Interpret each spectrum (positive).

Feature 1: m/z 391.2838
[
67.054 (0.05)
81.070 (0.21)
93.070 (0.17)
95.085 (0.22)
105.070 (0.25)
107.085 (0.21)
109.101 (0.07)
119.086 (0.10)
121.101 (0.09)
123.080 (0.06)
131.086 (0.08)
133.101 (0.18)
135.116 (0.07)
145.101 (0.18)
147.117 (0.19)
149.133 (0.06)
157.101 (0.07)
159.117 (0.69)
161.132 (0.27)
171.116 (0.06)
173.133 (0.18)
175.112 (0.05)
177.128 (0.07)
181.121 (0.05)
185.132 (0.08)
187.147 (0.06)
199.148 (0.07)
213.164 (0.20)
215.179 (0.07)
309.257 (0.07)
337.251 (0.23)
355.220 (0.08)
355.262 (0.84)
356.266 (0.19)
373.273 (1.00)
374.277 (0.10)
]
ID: Ion formula C24H39O4+; adduct and structure open. (p = 1.00). Elutes at 312 s.
Fragment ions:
  67.054 C5H7+
  81.070 C6H9+
  93.070 C7H9+
  95.085 C7H11+
  105.070 C8H9+
  107.085 C8H11+
  109.101 C8H13+
  119.086 C9H11+
  121.101 C9H13+
  123.080 C8H11O+
  131.086 C10H11+
  133.101 C10H13+
  135.116 C10H15+
  145.101 C11H13+
  147.117 C11H15+
  149.133 C11H17+
  157.101 C12H13+
  159.117 C12H15+
  161.132 C12H17+
  171.116 C13H15+
  173.133 C13H17+
  175.112 C12H15O+
  177.128 C12H17O+
  185.132 C14H17+
  187.147 C14H19+
  199.148 C15H19+
  213.164 C16H21+
  215.179 C16H23+
  309.257 C23H33+
  337.251 C24H33O+
  355.262 C24H35O2+
  373.273 C24H37O3+

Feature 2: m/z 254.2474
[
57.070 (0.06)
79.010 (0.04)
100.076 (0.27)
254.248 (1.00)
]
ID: Ion formula C16H32NO+; adduct and structure open. (p = 0.99). Elutes at 313 s.
Fragment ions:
  57.070 C4H9+
  100.076 C5H10NO+
  254.248 precursor

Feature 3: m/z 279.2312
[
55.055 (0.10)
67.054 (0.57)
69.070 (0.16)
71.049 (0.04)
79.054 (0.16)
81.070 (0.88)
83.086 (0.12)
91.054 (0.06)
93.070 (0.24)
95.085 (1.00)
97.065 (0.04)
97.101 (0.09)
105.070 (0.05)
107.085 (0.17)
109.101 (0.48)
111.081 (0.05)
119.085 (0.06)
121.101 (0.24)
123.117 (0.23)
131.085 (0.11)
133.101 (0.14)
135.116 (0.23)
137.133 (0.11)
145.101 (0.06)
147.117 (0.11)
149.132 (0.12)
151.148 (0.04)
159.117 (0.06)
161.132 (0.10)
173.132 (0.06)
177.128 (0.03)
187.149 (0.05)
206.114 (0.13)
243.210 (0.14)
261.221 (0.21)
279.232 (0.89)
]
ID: Ion formula C18H31O2+; adduct and structure open. (p = 1.00). Elutes at 318 s.
Fragment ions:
  55.055 C4H7+
  67.054 C5H7+
  69.070 C5H9+
  79.054 C6H7+
  81.070 C6H9+
  83.086 C6H11+
  91.054 C7H7+
  93.070 C7H9+
  95.085 C7H11+
  97.065 C6H9O+
  97.101 C7H13+
  105.070 C8H9+
  107.085 C8H11+
  109.101 C8H13+
  111.081 C7H11O+
  119.085 C9H11+
  121.101 C9H13+
  123.117 C9H15+
  131.085 C10H11+
  133.101 C10H13+
  135.116 C10H15+
  137.133 C10H17+
  145.101 C11H13+
  147.117 C11H15+
  149.132 C11H17+
  151.148 C11H19+
  161.132 C12H17+
  243.210 C18H27+
  261.221 C18H29O+
  279.232 precursor

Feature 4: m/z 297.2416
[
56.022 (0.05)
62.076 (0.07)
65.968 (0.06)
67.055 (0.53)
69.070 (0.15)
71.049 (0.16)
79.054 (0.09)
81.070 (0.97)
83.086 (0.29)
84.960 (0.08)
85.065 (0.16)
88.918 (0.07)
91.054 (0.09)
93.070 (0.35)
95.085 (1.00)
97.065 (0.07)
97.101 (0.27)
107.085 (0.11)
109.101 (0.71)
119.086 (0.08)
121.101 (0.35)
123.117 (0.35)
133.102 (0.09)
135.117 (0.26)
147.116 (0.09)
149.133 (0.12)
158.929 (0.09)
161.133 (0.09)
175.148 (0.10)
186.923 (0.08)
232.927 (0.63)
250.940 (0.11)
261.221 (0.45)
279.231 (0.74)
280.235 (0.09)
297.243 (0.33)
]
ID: Ion formula C18H33O3+; adduct and structure open. (p = 1.00). Elutes at 319 s.
Fragment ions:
  67.055 C5H7+
  69.070 C5H9+
  71.049 C4H7O+
  79.054 C6H7+
  81.070 C6H9+
  83.086 C6H11+
  85.065 C5H9O+
  91.054 C7H7+
  93.070 C7H9+
  95.085 C7H11+
  97.065 C6H9O+
  97.101 C7H13+
  107.085 C8H11+
  109.101 C8H13+
  119.086 C9H11+
  121.101 C9H13+
  123.117 C9H15+
  133.102 C10H13+
  135.117 C10H15+
  147.116 C11H15+
  149.133 C11H17+
  161.133 C12H17+
  261.221 C18H29O+
  279.231 C18H31O2+
  297.243 precursor

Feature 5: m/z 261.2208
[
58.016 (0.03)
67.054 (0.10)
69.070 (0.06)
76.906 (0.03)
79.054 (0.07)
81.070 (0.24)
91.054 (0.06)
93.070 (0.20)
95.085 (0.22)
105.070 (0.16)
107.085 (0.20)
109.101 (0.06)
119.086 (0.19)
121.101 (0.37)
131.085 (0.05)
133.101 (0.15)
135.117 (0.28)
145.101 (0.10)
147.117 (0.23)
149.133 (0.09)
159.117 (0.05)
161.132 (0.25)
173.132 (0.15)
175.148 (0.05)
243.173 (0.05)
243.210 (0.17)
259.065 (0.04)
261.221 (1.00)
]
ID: Ion formula C18H29O+; adduct and structure open. (p = 1.00). Elutes at 320 s.
Fragment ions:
  67.054 C5H7+
  69.070 C5H9+
  79.054 C6H7+
  81.070 C6H9+
  91.054 C7H7+
  93.070 C7H9+
  95.085 C7H11+
  105.070 C8H9+
  107.085 C8H11+
  109.101 C8H13+
  119.086 C9H11+
  121.101 C9H13+
  131.085 C10H11+
  133.101 C10H13+
  135.117 C10H15+
  145.101 C11H13+
  147.117 C11H15+
  149.133 C11H17+
  159.117 C12H15+
  161.132 C12H17+
  173.132 C13H17+
  175.148 C13H19+
  243.210 C18H27+
  261.221 precursor

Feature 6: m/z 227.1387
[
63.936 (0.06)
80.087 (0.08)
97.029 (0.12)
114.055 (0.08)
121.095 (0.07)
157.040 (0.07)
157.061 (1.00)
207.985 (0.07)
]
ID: Ion C11H19N2O3+, likely [M+H]+ of C11H18N2O3; structure open. (p = 0.97). Elutes at 322 s.
Fragment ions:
  97.029 C5H5O2+
  114.055 C5H8NO2+
  157.061 C6H9N2O3+
Chance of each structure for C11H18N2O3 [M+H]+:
  pentobarbital, CCCC(C)C1(CC)C(=O)NC(=O)NC1=O, p=26%
  5-ethyl-5-pentan-3-yl-1,3-diazinane-2,4,6-trione, CCC(CC)C1(CC)C(=O)NC(=O)NC1=O, p=16%
  5-ethyl-1-pentan-2-yl-1,3-diazinane-2,4,6-trione, CCCC(C)N1C(=O)NC(=O)C(CC)C1=O, p=6%
  Amobarbital, CCC1(CCC(C)C)C(=O)N=C(O)NC1=O, p=4%
  CCC1C(=O)NC(=O)N(C(CC)CC)C1=O (in silico), p=3%
  other, p=45%

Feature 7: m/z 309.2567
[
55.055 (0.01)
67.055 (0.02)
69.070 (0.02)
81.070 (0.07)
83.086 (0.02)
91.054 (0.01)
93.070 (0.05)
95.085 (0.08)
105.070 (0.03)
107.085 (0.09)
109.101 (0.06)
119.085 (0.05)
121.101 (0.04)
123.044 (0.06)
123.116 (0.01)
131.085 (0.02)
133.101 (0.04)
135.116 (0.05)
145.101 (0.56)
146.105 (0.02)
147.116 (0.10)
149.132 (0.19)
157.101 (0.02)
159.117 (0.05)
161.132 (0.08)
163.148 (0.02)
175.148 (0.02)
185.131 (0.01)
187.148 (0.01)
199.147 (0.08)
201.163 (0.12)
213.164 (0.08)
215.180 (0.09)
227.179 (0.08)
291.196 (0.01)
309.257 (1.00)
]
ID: Ion formula C23H33+; adduct and structure open. May be an in-source fragment. (p = 0.95). Elutes at 323 s.
Fragment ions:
  81.070 C6H9+
  93.070 C7H9+
  95.085 C7H11+
  105.070 C8H9+
  107.085 C8H11+
  109.101 C8H13+
  119.085 C9H11+
  121.101 C9H13+
  133.101 C10H13+
  135.116 C10H15+
  145.101 C11H13+
  147.116 C11H15+
  149.132 C11H17+
  159.117 C12H15+
  161.132 C12H17+
  175.148 C13H19+
  199.147 C15H19+
  201.163 C15H21+
  213.164 C16H21+
  215.180 C16H23+
  227.179 C17H23+
  309.257 precursor

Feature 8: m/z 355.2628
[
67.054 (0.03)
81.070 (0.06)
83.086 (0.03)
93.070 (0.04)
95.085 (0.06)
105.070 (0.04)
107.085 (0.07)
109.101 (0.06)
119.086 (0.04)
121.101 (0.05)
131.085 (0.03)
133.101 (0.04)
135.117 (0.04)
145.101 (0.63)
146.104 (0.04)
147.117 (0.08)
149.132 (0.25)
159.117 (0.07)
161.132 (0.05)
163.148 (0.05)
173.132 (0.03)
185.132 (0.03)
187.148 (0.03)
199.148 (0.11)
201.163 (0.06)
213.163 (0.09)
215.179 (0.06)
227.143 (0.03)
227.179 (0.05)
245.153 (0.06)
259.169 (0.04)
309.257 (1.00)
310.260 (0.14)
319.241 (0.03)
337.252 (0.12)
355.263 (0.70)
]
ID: Ion formula C24H35O2+; adduct and structure open. (p = 1.00). Elutes at 324 s.
Fragment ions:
  81.070 C6H9+
  93.070 C7H9+
  95.085 C7H11+
  107.085 C8H11+
  109.101 C8H13+
  119.086 C9H11+
  121.101 C9H13+
  133.101 C10H13+
  135.117 C10H15+
  145.101 C11H13+
  147.117 C11H15+
  149.132 C11H17+
  159.117 C12H15+
  161.132 C12H17+
  163.148 C12H19+
  199.148 C15H19+
  201.163 C15H21+
  213.163 C16H21+
  215.179 C16H23+
  227.179 C17H23+
  245.153 C16H21O2+
  259.169 C17H23O2+
  309.257 C23H33+
  337.252 C24H33O+
  355.263 precursor

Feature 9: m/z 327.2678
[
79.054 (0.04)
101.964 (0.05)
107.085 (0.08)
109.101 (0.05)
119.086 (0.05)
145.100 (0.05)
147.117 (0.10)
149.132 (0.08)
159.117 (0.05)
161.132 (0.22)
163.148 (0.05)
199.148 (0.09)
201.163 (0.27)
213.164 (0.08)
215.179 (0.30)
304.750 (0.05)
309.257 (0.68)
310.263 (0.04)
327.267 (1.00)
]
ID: Ion formula C23H35O+; adduct and structure open. (p = 0.98). Elutes at 325 s.
Fragment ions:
  79.054 C6H7+
  107.085 C8H11+
  109.101 C8H13+
  119.086 C9H11+
  145.100 C11H13+
  147.117 C11H15+
  149.132 C11H17+
  159.117 C12H15+
  161.132 C12H17+
  163.148 C12H19+
  199.148 C15H19+
  201.163 C15H21+
  213.164 C16H21+
  215.179 C16H23+
  309.257 C23H33+
  327.267 precursor

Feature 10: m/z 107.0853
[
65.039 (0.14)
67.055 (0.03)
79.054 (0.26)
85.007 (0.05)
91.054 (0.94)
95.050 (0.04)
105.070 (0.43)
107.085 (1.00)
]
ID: Ion formula C8H11+; adduct and structure open. (p = 1.00). Elutes at 333 s.
Fragment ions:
  65.039 C5H5+
  79.054 C6H7+
  91.054 C7H7+
  107.085 precursor

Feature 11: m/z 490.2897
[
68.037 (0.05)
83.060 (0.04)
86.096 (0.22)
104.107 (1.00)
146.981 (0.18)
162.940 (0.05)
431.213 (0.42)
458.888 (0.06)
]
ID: Lipid LPC 14:0 (C22H46NO7P, [M+Na]+); chains and positions are not fixed. (p = 0.98). Elutes at 339 s.
Fragment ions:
  86.096 C5H12N+
  104.107 C5H14NO+
  146.981 C2H5NaO4P+
  162.940 CHNaO6P+

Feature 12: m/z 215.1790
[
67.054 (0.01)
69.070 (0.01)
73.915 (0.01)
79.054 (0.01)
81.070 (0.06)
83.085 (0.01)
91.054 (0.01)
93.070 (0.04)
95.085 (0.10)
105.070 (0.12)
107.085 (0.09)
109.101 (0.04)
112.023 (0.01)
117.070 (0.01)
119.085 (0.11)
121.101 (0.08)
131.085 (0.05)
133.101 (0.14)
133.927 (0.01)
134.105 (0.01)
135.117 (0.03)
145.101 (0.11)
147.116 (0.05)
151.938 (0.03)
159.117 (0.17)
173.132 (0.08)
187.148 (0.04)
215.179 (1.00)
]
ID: Ion formula C16H23+; adduct and structure open. (p = 1.00). Elutes at 344 s.
Fragment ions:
  67.054 C5H7+
  79.054 C6H7+
  81.070 C6H9+
  83.085 C6H11+
  91.054 C7H7+
  93.070 C7H9+
  95.085 C7H11+
  105.070 C8H9+
  107.085 C8H11+
  109.101 C8H13+
  117.070 C9H9+
  119.085 C9H11+
  121.101 C9H13+
  131.085 C10H11+
  133.101 C10H13+
  135.117 C10H15+
  145.101 C11H13+
  147.116 C11H15+
  159.117 C12H15+
  173.132 C13H17+
  187.148 C14H19+
  215.179 precursor

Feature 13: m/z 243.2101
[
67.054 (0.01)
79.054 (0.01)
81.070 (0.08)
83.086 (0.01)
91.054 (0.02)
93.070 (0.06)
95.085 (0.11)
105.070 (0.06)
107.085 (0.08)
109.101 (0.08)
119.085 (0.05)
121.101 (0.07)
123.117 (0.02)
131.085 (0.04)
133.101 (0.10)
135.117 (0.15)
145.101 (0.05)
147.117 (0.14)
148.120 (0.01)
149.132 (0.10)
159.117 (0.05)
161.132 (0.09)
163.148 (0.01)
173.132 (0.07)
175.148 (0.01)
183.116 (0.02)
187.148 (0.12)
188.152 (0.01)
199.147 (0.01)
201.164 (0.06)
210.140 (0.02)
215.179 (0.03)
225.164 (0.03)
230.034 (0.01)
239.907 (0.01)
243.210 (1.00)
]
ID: Ion formula C18H27+; adduct and structure open. (p = 1.00). Elutes at 344 s.
Fragment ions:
  67.054 C5H7+
  79.054 C6H7+
  81.070 C6H9+
  83.086 C6H11+
  91.054 C7H7+
  93.070 C7H9+
  95.085 C7H11+
  105.070 C8H9+
  107.085 C8H11+
  109.101 C8H13+
  119.085 C9H11+
  121.101 C9H13+
  123.117 C9H15+
  131.085 C10H11+
  133.101 C10H13+
  135.117 C10H15+
  145.101 C11H13+
  147.117 C11H15+
  149.132 C11H17+
  159.117 C12H15+
  161.132 C12H17+
  163.148 C12H19+
  173.132 C13H17+
  175.148 C13H19+
  187.148 C14H19+
  199.147 C15H19+
  201.164 C15H21+
  215.179 C16H23+
  243.210 precursor

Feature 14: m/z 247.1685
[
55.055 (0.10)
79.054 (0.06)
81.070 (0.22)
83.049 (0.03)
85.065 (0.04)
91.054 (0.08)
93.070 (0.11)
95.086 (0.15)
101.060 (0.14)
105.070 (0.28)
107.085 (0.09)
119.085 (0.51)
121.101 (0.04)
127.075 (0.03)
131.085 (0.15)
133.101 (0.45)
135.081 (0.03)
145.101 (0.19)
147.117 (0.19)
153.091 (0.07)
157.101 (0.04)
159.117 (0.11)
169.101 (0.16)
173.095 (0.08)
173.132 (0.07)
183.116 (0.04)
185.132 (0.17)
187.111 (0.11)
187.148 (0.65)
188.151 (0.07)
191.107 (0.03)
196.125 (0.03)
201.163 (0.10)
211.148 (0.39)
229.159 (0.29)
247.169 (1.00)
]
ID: Ion formula C16H23O2+; adduct and structure open. (p = 1.00). Elutes at 344 s.
Fragment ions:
  55.055 C4H7+
  79.054 C6H7+
  81.070 C6H9+
  83.049 C5H7O+
  85.065 C5H9O+
  91.054 C7H7+
  93.070 C7H9+
  95.086 C7H11+
  101.060 C5H9O2+
  105.070 C8H9+
  107.085 C8H11+
  119.085 C9H11+
  121.101 C9H13+
  127.075 C7H11O2+
  131.085 C10H11+
  133.101 C10H13+
  135.081 C9H11O+
  145.101 C11H13+
  147.117 C11H15+
  153.091 C9H13O2+
  157.101 C12H13+
  159.117 C12H15+
  169.101 C13H13+
  173.095 C12H13O+
  173.132 C13H17+
  183.116 C14H15+
  185.132 C14H17+
  187.111 C13H15O+
  187.148 C14H19+
  191.107 C12H15O2+
  201.163 C15H21+
  211.148 C16H19+
  229.159 C16H21O+
  247.169 precursor

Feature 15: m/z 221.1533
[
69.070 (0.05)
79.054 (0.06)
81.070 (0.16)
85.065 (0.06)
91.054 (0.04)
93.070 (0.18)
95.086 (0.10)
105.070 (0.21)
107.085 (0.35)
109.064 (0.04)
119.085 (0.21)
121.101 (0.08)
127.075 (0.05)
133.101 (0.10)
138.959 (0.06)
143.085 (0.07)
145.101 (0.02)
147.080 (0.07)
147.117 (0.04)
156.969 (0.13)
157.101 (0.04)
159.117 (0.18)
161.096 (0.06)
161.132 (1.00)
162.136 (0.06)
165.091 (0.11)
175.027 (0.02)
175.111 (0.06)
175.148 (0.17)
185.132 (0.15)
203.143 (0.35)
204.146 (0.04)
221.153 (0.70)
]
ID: Ion formula C14H21O2+; adduct and structure open. (p = 1.00). Elutes at 344 s.
Fragment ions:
  69.070 C5H9+
  79.054 C6H7+
  81.070 C6H9+
  85.065 C5H9O+
  93.070 C7H9+
  95.086 C7H11+
  105.070 C8H9+
  107.085 C8H11+
  119.085 C9H11+
  121.101 C9H13+
  127.075 C7H11O2+
  133.101 C10H13+
  143.085 C11H11+
  147.080 C10H11O+
  157.101 C12H13+
  159.117 C12H15+
  161.096 C11H13O+
  161.132 C12H17+
  165.091 C10H13O2+
  175.111 C12H15O+
  175.148 C13H19+
  185.132 C14H17+
  203.143 C14H19O+
  221.153 precursor

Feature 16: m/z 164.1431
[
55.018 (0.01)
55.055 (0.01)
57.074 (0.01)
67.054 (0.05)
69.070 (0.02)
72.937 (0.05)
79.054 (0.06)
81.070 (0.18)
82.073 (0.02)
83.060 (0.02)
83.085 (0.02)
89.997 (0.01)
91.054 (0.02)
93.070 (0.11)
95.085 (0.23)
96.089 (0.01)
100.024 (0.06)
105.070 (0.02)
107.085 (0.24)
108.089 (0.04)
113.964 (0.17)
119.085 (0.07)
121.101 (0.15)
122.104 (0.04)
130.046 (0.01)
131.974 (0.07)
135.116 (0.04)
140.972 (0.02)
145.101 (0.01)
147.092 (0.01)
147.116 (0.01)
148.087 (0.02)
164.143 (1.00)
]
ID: Ion formula C11H18N+; adduct and structure open. Another ion of the same compound would help confirm this. (p = 0.97). Elutes at 345 s.
Fragment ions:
  55.055 C4H7+
  67.054 C5H7+
  69.070 C5H9+
  79.054 C6H7+
  81.070 C6H9+
  83.085 C6H11+
  91.054 C7H7+
  93.070 C7H9+
  95.085 C7H11+
  105.070 C8H9+
  107.085 C8H11+
  119.085 C9H11+
  121.101 C9H13+
  135.116 C10H15+
  147.116 C11H15+
  164.143 precursor

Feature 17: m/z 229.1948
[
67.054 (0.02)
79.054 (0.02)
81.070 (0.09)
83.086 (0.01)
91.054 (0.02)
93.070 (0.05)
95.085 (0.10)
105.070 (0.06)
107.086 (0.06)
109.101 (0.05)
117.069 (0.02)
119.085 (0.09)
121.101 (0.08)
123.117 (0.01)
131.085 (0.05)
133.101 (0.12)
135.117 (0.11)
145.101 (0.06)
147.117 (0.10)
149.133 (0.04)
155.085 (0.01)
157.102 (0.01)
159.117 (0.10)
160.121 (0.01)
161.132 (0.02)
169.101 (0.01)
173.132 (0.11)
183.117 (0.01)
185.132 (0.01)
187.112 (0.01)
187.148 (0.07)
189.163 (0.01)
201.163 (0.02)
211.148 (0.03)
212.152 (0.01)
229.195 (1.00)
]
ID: Ion formula C17H25+; adduct and structure open. (p = 0.99). Elutes at 345 s.
Fragment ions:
  67.054 C5H7+
  79.054 C6H7+
  81.070 C6H9+
  83.086 C6H11+
  91.054 C7H7+
  93.070 C7H9+
  95.085 C7H11+
  105.070 C8H9+
  107.086 C8H11+
  109.101 C8H13+
  117.069 C9H9+
  119.085 C9H11+
  121.101 C9H13+
  123.117 C9H15+
  131.085 C10H11+
  133.101 C10H13+
  135.117 C10H15+
  145.101 C11H13+
  147.117 C11H15+
  149.133 C11H17+
  157.102 C12H13+
  159.117 C12H15+
  161.132 C12H17+
  173.132 C13H17+
  185.132 C14H17+
  187.148 C14H19+
  189.163 C14H21+
  201.163 C15H21+
  229.195 precursor

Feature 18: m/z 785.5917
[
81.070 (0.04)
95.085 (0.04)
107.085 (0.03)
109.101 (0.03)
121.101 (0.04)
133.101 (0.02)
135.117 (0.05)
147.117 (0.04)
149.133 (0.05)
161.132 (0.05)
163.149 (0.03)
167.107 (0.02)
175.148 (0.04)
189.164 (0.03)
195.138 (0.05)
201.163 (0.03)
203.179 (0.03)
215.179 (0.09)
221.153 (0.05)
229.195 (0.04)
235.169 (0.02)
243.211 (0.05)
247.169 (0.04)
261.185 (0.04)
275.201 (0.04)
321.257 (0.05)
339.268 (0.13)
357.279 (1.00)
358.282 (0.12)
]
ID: Ion formula C48H81O8+; adduct and structure open. (p = 1.00). Elutes at 345 s.
Fragment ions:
  81.070 C6H9+
  95.085 C7H11+
  135.117 C10H15+
  147.117 C11H15+
  149.133 C11H17+
  161.132 C12H17+
  175.148 C13H19+
  195.138 C12H19O2+
  215.179 C16H23+
  221.153 C14H21O2+
  229.195 C17H25+
  243.211 C18H27+
  321.257 C24H33+
  339.268 C24H35O+
  357.279 C24H37O2+
Chance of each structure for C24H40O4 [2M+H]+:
  Deoxycholic acid, CC(CCC(=O)O)C1CCC2C3CCC4CC(O)CCC4(C)C3CC(O)C12C, p=30%
  ChenoDeoxyCholic acid, CC(CCC(=O)O)C1CCC2C3C(O)CC4CC(O)CCC4(C)C3CCC12C, p=13%
  Hyodeoxycholic acid, CC(CCC(=O)O)C1CCC2C3CC(O)C4CC(O)CCC4(C)C3CCC12C, p=5%
  CC(CCC(=O)O)C1CCC2C3CCC4CC(O)CCC4(C)C3C(O)CC12C, p=4%
  1beta,3alpha-Dihydroxy-5beta-cholan-24-oic Acid, CC(CCC(=O)O)C1CCC2C3CCC4CC(O)CC(O)C4(C)C3CCC12C, p=3%
  other, p=45%

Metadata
Species: Rattus
Instrument: Q Exactive
Preparation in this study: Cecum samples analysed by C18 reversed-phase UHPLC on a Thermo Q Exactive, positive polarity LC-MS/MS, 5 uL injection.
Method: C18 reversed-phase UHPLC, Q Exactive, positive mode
Material: cecum
Data set: SEED - Rat Cecum
Accession: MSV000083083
